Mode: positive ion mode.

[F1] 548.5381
95.0886 (187), 221.1905 (176, C15H25O+), 264.2664 (999), 265.2659 (539), 270.3165 (164, C18H40N+), 292.2955 (335), 293.2761 (298), 353.1496 (176), 397.3631 (169), 492.5482 (184, C34H70N+ (C2O2 lost)), 533.3587 (171), 542.8297 (218), 545.4620 (249), 548.5458 (291, precursor)
What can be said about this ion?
ceramide; Cer 18:1;O2/18:0; C36H71NO3; [M+H-H2O]+. Double-bond positions are not determined. It comes off at 12.1 min.

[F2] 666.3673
264.2632 (207, C9H30N9+), 279.1135 (253, C17H15N2O2+), 280.1182 (143), 335.1750 (173), 433.1489 (137, C24H17N8O+), 433.1567 (131), 454.1239 (168), 509.1862 (400, C27H22FN8O2+), 522.4985 (186), 523.4916 (162), 565.2497 (172, C31H30FN8O2+), 621.3109 (999, C35H38FN8O2+ (C2H7N lost)), 622.3146 (527, C35H39FN8O2+•), 623.3113 (179, C34H38FN9O2+•)
Annotation?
C37H45FN9O2+ fits the precursor and fragments; [M+H]+ of C37H44FN9O2. Structure not assigned. It comes off at 9.8 min.

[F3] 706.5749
89.0543 (31), 124.9975 (102), 125.1331 (42, C9H17+), 184.0722 (999), 185.0738 (133), 265.2481 (31), 340.2907 (42), 551.3250 (31), 563.4995 (39), 563.5354 (34), 565.5456 (45), 566.5552 (35), 662.5494 (31), 703.5120 (39)
What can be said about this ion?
[M+H]+ of PC O-31:0, C39H80NO7P (rule-based lipid annotation). It comes off at 10.6 min.

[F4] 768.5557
165.1588 (107), 184.0732 (763), 195.0054 (103, C5H8O6P+), 196.1386 (101), 203.1784 (145, C15H23+), 269.2289 (148), 341.3036 (394, C21H41O3+), 359.2767 (114, C20H39O5+), 522.5942 (101), 627.5349 (999, C41H71O4+), 628.5341 (401), 629.5439 (145), 711.5196 (101, C40H74NO7P+•), 725.5112 (107, C41H74O8P+ (C2H5N lost))
Which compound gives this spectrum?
Ion formula C43H79NO8P+; adduct and structure open. Class: Glycerophospholipids. It comes off at 11.7 min.

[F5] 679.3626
223.0491 (272), 271.2043 (453), 279.1149 (262, C22H15+), 335.1753 (361), 453.1214 (256, C23H14FN8O2+), 509.1850 (999, C27H22FN8O2+), 510.1902 (240), 537.4897 (524), 538.4856 (201), 565.2463 (535, C31H30FN8O2+), 566.2485 (272), 621.3126 (675, C35H38FN8O2+ (C2H6N2 lost)), 622.3185 (224), 643.2900 (259)
What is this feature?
Level 4: C37H43FN10O2 | [M+H]+. It comes off at 9.8 min.

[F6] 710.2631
101.0710 (131, C4H9N2O+), 121.0641 (135), 185.1691 (142, C12H22F+), 254.1594 (131, C11H20N5O2+), 263.2392 (120, C15H32FO2+), 404.2525 (119), 495.2793 (179), 551.3269 (144), 658.8810 (135), 667.2414 (999), 668.2386 (326, C34H41BrF2N5O2+ (CH2N2 lost)), 669.2336 (728, C33H40BrF2N6O2+ (C2H3N lost)), 670.2394 (482, C33H41BrF2N6O2+•), 671.2361 (149)
What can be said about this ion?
Precursor ion composition C35H43BrF2N7O2+; no structure assigned. It comes off at 11.5 min.

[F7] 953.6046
430.2935 (98), 431.2995 (117), 448.3042 (89), 449.3092 (63, C23H45O8+), 466.3148 (199), 466.3814 (38), 467.3167 (235, C30H43O4+), 468.3236 (37), 484.3486 (43, C23H50NO9+), 488.2978 (999), 489.3013 (203), 490.3018 (76), 491.3139 (34), 953.6142 (37, precursor)
Identity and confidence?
Ion formula C52H86N2NaO12+; adduct and structure open. Class: Steroids and steroid derivatives. It comes off at 5.0 min.

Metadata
Study organism: Pseudomonas aeruginosa group
Acquired on: maXis
Material: sputum culture in artificial CF medium
Health: cystic fibrosis
Setting: pH 7
Project: WinCF pH Experiments
Accession: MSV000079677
